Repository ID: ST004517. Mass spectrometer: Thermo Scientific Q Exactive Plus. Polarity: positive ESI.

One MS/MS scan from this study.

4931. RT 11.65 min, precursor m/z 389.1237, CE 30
59.0498 53 [C3H7O+]
73.0289 66 [C3H5O2+]
89.0600 81 [C4H9O2+]
95.0850 35 [C7H11+]
101.0699 28
133.0860 60
151.8731 33
313.0718 37 [C17H13O6+ loss of C3H8O2]
353.2475 146
359.0762 740 [C18H15O8+ loss of C2H6]
360.0811 61
371.2586 116
374.1009 175 [C19H18O8+•]
389.1233 999 [precursor]
Result: Ion C20H21O8+, likely [M+H]+ of C20H20O8; structure open. Class: Flavonoids. (p = 0.97)
